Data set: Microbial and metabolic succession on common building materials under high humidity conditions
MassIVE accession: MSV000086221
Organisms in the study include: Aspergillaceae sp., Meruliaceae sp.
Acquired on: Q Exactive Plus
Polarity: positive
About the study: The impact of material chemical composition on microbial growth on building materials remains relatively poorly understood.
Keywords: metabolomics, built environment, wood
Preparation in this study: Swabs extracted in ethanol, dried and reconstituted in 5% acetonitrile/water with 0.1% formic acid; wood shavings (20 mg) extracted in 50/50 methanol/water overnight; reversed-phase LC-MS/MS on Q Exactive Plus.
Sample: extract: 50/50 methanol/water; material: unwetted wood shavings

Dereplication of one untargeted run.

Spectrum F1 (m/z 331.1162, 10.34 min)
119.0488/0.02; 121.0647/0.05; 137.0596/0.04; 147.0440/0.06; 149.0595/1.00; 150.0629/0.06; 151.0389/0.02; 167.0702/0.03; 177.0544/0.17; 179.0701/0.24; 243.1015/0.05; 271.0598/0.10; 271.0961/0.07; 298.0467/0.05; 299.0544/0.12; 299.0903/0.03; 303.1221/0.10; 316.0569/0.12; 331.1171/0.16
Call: C18H19O6+; most likely C18H18O6 as [M+H]+. No structure assigned. Estimated probability 0.93.
Peaks: 331.1171: precursor | 303.1221: C17H19O5+ loss of CO | 271.0961: C16H15O4+ loss of C2H4O2 | 271.0598: C15H11O5+ loss of C3H8O | 243.1015: C15H15O3+ loss of C3H4O3 | 179.0701: C10H11O3+ | 177.0544: C10H9O3+ | 149.0595: C9H9O2+ | 147.0440: C9H7O2+ | 137.0596: C8H9O2+ | 121.0647: C8H9O+

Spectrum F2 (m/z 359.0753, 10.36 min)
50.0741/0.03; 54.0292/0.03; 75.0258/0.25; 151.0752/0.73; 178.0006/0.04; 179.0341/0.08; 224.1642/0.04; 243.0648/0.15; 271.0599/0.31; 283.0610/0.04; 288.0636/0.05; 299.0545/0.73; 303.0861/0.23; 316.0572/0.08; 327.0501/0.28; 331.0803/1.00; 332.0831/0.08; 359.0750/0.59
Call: Ion formula C18H15O8+; adduct and structure open. Estimated probability 0.91.
Peaks: 359.0750: precursor | 331.0803: C17H15O7+ loss of CO | 327.0501: C17H11O7+ loss of CH4O | 303.0861: C16H15O6+ loss of C2O2 | 299.0545: C16H11O6+ loss of C2H4O2 | 283.0610: C16H11O5+ loss of C2H4O3 | 271.0599: C15H11O5+ loss of C3H4O3 | 243.0648: C14H11O4+ | 179.0341: C9H7O4+

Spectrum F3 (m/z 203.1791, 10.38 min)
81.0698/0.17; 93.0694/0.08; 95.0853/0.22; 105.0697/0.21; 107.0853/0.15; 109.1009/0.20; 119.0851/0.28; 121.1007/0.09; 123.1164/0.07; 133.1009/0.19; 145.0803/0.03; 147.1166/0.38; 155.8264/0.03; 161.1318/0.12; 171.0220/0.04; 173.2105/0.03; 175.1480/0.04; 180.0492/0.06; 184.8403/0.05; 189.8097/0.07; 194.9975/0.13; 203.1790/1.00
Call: Ion formula C15H23+; adduct and structure open. Estimated probability 1.00.
Peaks: 203.1790: precursor | 175.1480: C13H19+ loss of C2H4 | 161.1318: C12H17+ loss of C3H6 | 147.1166: C11H15+ loss of C4H8 | 133.1009: C10H13+ loss of C5H10 | 123.1164: C9H15+ loss of C6H8 | 121.1007: C9H13+ loss of C6H10 | 119.0851: C9H11+ loss of C6H12 | 109.1009: C8H13+ loss of C7H10 | 107.0853: C8H11+ loss of C7H12 | 105.0697: C8H9+ loss of C7H14 | 95.0853: C7H11+ | 93.0694: C7H9+ | 81.0698: C6H9+

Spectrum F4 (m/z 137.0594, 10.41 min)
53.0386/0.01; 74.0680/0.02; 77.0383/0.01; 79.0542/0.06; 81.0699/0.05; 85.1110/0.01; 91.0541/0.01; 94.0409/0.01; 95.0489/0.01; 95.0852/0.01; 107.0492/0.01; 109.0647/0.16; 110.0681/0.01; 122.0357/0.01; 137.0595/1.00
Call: Ion formula C8H9O2+; adduct and structure open. Possibly formed in the source. Estimated probability 1.00.
Peaks: 137.0595: precursor | 109.0647: C7H9O+ loss of CO | 107.0492: C7H7O+ loss of CH2O | 91.0541: C7H7+ loss of CH2O2 | 81.0699: C6H9+ loss of C2O2 | 79.0542: C6H7+ loss of C2H2O2 | 77.0383: C6H5+ loss of C2H4O2

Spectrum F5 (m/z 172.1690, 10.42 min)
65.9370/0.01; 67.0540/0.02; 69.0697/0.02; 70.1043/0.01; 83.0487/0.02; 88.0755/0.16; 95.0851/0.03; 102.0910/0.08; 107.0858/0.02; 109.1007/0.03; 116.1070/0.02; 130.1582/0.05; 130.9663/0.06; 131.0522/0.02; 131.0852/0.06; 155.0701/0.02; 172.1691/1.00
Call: C10H22NO+; most likely C10H21NO as [M+H]+. No structure assigned. Estimated probability 0.91.
Peaks: 172.1691: precursor | 130.1582: C8H20N+ loss of C2H2O | 116.1070: C6H14NO+ loss of C4H8 | 109.1007: C8H13+ loss of C2H9NO | 102.0910: C5H12NO+ loss of C5H10 | 95.0851: C7H11+ loss of C3H11NO | 88.0755: C4H10NO+ loss of C6H12 | 83.0487: C5H7O+ loss of C5H15N | 69.0697: C5H9+ | 67.0540: C5H7+
Candidates for C10H21NO [M+H]+, with the chance of each: Decanamide, CCCCCCCCCC(N)=O, p=23% | something else, p=77%

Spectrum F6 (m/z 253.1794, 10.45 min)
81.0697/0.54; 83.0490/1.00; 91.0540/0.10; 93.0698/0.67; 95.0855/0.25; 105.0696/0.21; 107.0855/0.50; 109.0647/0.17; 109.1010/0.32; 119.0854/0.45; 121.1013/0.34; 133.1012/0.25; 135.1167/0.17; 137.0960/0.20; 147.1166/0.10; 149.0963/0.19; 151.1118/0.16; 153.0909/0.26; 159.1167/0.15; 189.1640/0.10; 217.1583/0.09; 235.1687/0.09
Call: C15H25O3+; most likely C15H24O3 as [M+H]+. No structure assigned. Estimated probability 0.87.
Peaks: 235.1687: C15H23O2+ loss of H2O | 217.1583: C15H21O+ loss of 2 H2O | 189.1640: C14H21+ loss of CH2O2 + H2O | 159.1167: C12H15+ loss of C3H10O3 | 153.0909: C9H13O2+ | 151.1118: C10H15O+ | 149.0963: C10H13O+ | 147.1166: C11H15+ | 137.0960: C9H13O+ | 135.1167: C10H15+ | 133.1012: C10H13+ | 121.1013: C9H13+ | 119.0854: C9H11+ | 109.1010: C8H13+ | 109.0647: C7H9O+ | 107.0855: C8H11+ | 105.0696: C8H9+ | 95.0855: C7H11+ | 93.0698: C7H9+ | 91.0540: C7H7+ | 83.0490: C5H7O+ | 81.0697: C6H9+

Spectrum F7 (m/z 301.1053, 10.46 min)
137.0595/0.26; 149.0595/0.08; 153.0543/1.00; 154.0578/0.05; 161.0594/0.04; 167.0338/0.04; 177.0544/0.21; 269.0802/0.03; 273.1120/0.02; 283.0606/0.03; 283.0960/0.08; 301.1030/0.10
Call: C17H17O5+; most likely C17H16O5 as [M+H]+. No structure assigned. Estimated probability 0.96.
Peaks: 301.1030: precursor | 283.0960: C17H15O4+ loss of H2O | 177.0544: C10H9O3+ | 153.0543: C8H9O3+ | 149.0595: C9H9O2+ | 137.0595: C8H9O2+
Candidates for C17H16O5 [M+H]+, with the chance of each: Variabilin, COc1ccc2c(c1)OCC1(O)c3ccc(OC)cc3OC21, p=19% | something else, p=81%

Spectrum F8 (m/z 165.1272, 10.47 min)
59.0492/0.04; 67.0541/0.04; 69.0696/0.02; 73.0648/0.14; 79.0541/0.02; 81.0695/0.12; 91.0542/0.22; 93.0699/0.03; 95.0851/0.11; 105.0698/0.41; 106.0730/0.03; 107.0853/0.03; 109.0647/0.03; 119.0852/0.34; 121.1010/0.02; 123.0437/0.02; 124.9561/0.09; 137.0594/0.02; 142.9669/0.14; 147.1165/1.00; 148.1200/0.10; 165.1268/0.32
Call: Ion formula C11H17O+; adduct and structure open. Likely class: Organooxygen compounds. Estimated probability 1.00.
Peaks: 165.1268: precursor | 147.1165: C11H15+ loss of H2O | 119.0852: C9H11+ loss of C2H6O | 105.0698: C8H9+ loss of C3H8O | 95.0851: C7H11+ loss of C4H6O | 91.0542: C7H7+ loss of C4H10O | 81.0695: C6H9+ loss of C5H8O | 73.0648: C4H9O+ loss of C7H8

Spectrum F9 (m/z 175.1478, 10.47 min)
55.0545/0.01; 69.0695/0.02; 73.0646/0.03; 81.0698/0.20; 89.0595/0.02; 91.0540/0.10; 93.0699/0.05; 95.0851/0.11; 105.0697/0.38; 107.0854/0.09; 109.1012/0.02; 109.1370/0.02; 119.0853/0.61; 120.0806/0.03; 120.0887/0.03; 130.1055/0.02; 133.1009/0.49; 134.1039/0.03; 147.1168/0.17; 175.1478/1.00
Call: Ion formula C13H19+; adduct and structure open. Estimated probability 1.00.
Peaks: 175.1478: precursor | 147.1168: C11H15+ loss of C2H4 | 133.1009: C10H13+ loss of C3H6 | 119.0853: C9H11+ loss of C4H8 | 107.0854: C8H11+ loss of C5H8 | 105.0697: C8H9+ loss of C5H10 | 95.0851: C7H11+ loss of C6H8 | 93.0699: C7H9+ loss of C6H10 | 91.0540: C7H7+ loss of C6H12 | 81.0698: C6H9+ loss of C7H10

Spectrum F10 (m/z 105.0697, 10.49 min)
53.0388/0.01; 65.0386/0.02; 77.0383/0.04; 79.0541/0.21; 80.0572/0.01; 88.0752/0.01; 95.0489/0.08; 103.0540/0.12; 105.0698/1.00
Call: Ion formula C8H9+; adduct and structure open. Estimated probability 1.00.
Peaks: 105.0698: precursor | 79.0541: C6H7+ loss of C2H2 | 77.0383: C6H5+ loss of C2H4 | 65.0386: C5H5+ loss of C3H4 | 53.0388: C4H5+ loss of C4H4

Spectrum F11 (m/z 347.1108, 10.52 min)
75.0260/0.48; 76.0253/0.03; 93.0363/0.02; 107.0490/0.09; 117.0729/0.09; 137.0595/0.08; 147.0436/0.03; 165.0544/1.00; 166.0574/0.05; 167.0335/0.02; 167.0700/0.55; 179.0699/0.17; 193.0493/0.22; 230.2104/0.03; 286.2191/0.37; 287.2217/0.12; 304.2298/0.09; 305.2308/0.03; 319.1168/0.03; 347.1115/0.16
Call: C18H19O7+; most likely C18H18O7 as [M+H]+. No structure assigned. Likely class: Isoflavonoids. Estimated probability 0.97.
Peaks: 347.1115: precursor | 193.0493: C10H9O4+ | 179.0699: C10H11O3+ | 167.0700: C9H11O3+ | 165.0544: C9H9O3+ | 137.0595: C8H9O2+ | 107.0490: C7H7O+

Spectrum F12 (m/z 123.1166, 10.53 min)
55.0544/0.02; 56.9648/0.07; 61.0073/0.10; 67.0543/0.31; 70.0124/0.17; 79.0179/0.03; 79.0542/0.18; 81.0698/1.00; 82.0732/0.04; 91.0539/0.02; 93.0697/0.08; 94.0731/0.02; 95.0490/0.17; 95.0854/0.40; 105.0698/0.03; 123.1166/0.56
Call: Ion formula C9H15+; adduct and structure open. Estimated probability 1.00.
Peaks: 123.1166: precursor | 95.0854: C7H11+ loss of C2H4 | 93.0697: C7H9+ loss of C2H6 | 81.0698: C6H9+ loss of C3H6 | 79.0542: C6H7+ loss of C3H8 | 67.0543: C5H7+ loss of C4H8

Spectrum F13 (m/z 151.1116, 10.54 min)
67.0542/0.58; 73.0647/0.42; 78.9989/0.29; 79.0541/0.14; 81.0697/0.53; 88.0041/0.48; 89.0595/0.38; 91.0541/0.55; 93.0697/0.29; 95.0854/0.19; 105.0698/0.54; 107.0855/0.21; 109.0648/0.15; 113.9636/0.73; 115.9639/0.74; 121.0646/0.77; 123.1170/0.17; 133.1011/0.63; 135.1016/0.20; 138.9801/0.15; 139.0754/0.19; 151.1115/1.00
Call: Ion formula C10H15O+; adduct and structure open. Estimated probability 1.00.
Peaks: 151.1115: precursor | 133.1011: C10H13+ loss of H2O | 123.1170: C9H15+ loss of CO | 121.0646: C8H9O+ loss of C2H6 | 109.0648: C7H9O+ loss of C3H6 | 107.0855: C8H11+ loss of C2H4O | 105.0698: C8H9+ loss of C2H6O | 95.0854: C7H11+ loss of C3H4O | 93.0697: C7H9+ loss of C3H6O | 91.0541: C7H7+ loss of C3H8O | 81.0697: C6H9+ loss of C4H6O | 79.0541: C6H7+ loss of C4H8O | 73.0647: C4H9O+ loss of C6H6 | 67.0542: C5H7+ loss of C5H8O
Candidates for C10H14O [M+H]+, with the chance of each: Pinocarvone, C=C1C(=O)CC2CC1C2(C)C, p=20% | 7,7-dimethylbicyclo[4.1.0]hept-2-ene-3-carbaldehyde, CC1(C)C2C=C(C=O)CCC21, p=10% | Perillaldehyde, C=C(C)C1CC=C(C=O)CC1, p=8% | something else, p=62%

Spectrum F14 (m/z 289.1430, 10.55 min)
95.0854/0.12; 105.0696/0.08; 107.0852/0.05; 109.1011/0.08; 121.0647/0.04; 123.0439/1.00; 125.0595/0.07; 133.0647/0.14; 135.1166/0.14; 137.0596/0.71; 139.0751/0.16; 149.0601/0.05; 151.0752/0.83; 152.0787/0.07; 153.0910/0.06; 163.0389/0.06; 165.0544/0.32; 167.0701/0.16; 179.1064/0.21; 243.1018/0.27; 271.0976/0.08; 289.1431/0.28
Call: C17H21O4+; most likely C17H20O4 as [M+H]+. No structure assigned. Estimated probability 0.98.
Peaks: 289.1431: precursor | 243.1018: C15H15O3+ loss of C2H6O | 179.1064: C11H15O2+ | 167.0701: C9H11O3+ | 165.0544: C9H9O3+ | 163.0389: C9H7O3+ | 153.0910: C9H13O2+ | 151.0752: C9H11O2+ | 149.0601: C9H9O2+ | 139.0751: C8H11O2+ | 137.0596: C8H9O2+ | 135.1166: C10H15+ | 133.0647: C9H9O+ | 125.0595: C7H9O2+ | 123.0439: C7H7O2+ | 121.0647: C8H9O+ | 109.1011: C8H13+ | 107.0852: C8H11+ | 105.0696: C8H9+ | 95.0854: C7H11+

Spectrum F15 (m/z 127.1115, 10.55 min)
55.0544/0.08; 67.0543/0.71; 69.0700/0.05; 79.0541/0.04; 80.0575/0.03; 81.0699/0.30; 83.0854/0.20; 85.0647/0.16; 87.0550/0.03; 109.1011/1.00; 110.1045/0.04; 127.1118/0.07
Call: C8H15O+; most likely C8H14O as [M+H]+. No structure assigned. Likely class: Organooxygen compounds. Estimated probability 0.72.
Peaks: 127.1118: precursor | 109.1011: C8H13+ loss of H2O | 85.0647: C5H9O+ loss of C3H6 | 83.0854: C6H11+ loss of C2H4O | 81.0699: C6H9+ loss of C2H6O | 69.0700: C5H9+ loss of C3H6O | 67.0543: C5H7+ loss of C3H8O | 55.0544: C4H7+ loss of C4H8O

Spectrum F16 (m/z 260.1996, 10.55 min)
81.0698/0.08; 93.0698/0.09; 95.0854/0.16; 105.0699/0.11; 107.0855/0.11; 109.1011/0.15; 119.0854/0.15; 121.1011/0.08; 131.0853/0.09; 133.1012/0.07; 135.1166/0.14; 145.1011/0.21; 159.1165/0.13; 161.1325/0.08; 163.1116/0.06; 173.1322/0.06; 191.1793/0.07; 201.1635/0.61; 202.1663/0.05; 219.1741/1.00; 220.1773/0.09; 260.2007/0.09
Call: Ion formula C17H26NO+; adduct and structure open. Estimated probability 0.95.
Peaks: 260.2007: precursor | 219.1741: C15H23O+ loss of C2H3N | 201.1635: C15H21+ loss of C2H5NO | 191.1793: C14H23+ loss of C3H3NO | 173.1322: C13H17+ loss of C4H9NO | 163.1116: C11H15O+ loss of C6H11N | 161.1325: C12H17+ loss of C5H9NO | 159.1165: C12H15+ | 145.1011: C11H13+ | 135.1166: C10H15+ | 133.1012: C10H13+ | 131.0853: C10H11+ | 121.1011: C9H13+ | 119.0854: C9H11+ | 109.1011: C8H13+ | 107.0855: C8H11+ | 105.0699: C8H9+ | 95.0854: C7H11+ | 93.0698: C7H9+ | 81.0698: C6H9+

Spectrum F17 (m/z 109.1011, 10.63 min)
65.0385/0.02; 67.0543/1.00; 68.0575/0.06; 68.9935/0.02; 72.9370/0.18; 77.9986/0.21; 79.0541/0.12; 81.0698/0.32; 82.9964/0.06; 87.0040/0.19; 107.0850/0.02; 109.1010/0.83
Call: Ion formula C8H13+; adduct and structure open. Estimated probability 1.00.
Peaks: 109.1010: precursor | 81.0698: C6H9+ loss of C2H4 | 79.0541: C6H7+ loss of C2H6 | 67.0543: C5H7+ loss of C3H6

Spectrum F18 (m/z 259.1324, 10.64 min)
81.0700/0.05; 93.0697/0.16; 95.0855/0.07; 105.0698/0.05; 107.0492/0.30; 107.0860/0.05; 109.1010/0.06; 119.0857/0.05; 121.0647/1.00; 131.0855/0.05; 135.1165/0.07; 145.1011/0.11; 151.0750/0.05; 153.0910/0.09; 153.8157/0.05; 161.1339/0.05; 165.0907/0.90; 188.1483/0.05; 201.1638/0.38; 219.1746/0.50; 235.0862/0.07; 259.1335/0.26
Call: C16H19O3+; most likely C16H18O3 as [M+H]+. No structure assigned. Likely class: Stilbenes. Estimated probability 0.98.
Peaks: 259.1335: precursor | 165.0907: C10H13O2+ loss of C6H6O | 153.0910: C9H13O2+ | 151.0750: C9H11O2+ | 145.1011: C11H13+ | 135.1165: C10H15+ | 131.0855: C10H11+ | 121.0647: C8H9O+ | 119.0857: C9H11+ | 109.1010: C8H13+ | 107.0860: C8H11+ | 107.0492: C7H7O+ | 105.0698: C8H9+ | 95.0855: C7H11+ | 93.0697: C7H9+ | 81.0700: C6H9+
Candidates for C16H18O3 [M+H]+, with the chance of each: 2-[2-(3,5-dimethoxyphenyl)ethyl]phenol, COc1cc(CCc2ccccc2O)cc(OC)c1, p=5% | 4-[2-(3,5-dimethoxyphenyl)ethyl]phenol, COc1cc(CCc2ccc(O)cc2)cc(OC)c1, p=4% | Bauhinol e, COc1cc(CCc2ccccc2O)cc(O)c1C, p=4% | 4-[2-(3,4-dimethoxyphenyl)ethyl]phenol, COc1ccc(CCc2ccc(O)cc2)cc1OC, p=4% | something else, p=83%

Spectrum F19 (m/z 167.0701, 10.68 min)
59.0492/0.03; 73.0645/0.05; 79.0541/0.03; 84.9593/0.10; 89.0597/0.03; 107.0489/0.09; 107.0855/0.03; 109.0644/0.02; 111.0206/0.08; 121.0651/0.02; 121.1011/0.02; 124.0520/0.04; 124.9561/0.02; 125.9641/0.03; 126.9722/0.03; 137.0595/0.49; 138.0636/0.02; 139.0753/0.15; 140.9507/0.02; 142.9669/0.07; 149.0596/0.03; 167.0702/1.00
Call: Ion formula C9H11O3+; adduct and structure open. Estimated probability 1.00.
Peaks: 167.0702: precursor | 149.0596: C9H9O2+ loss of H2O | 139.0753: C8H11O2+ loss of CO | 137.0595: C8H9O2+ loss of CH2O | 121.0651: C8H9O+ loss of CH2O2 | 109.0644: C7H9O+ loss of C2H2O2 | 107.0489: C7H7O+ loss of C2H4O2 | 79.0541: C6H7+ loss of C3H4O3 | 59.0492: C3H7O+

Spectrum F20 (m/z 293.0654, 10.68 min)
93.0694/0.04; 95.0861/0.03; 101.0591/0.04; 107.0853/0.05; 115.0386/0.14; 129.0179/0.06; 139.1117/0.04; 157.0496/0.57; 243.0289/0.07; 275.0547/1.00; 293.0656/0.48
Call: C14H13O7+; most likely C14H12O7 as [M+H]+. No structure assigned. Estimated probability 0.85.
Peaks: 293.0656: precursor | 275.0547: C14H11O6+ loss of H2O | 243.0289: C13H7O5+ loss of CH6O2 | 157.0496: C7H9O4+ | 129.0179: C5H5O4+ | 115.0386: C5H7O3+ | 93.0694: C7H9+
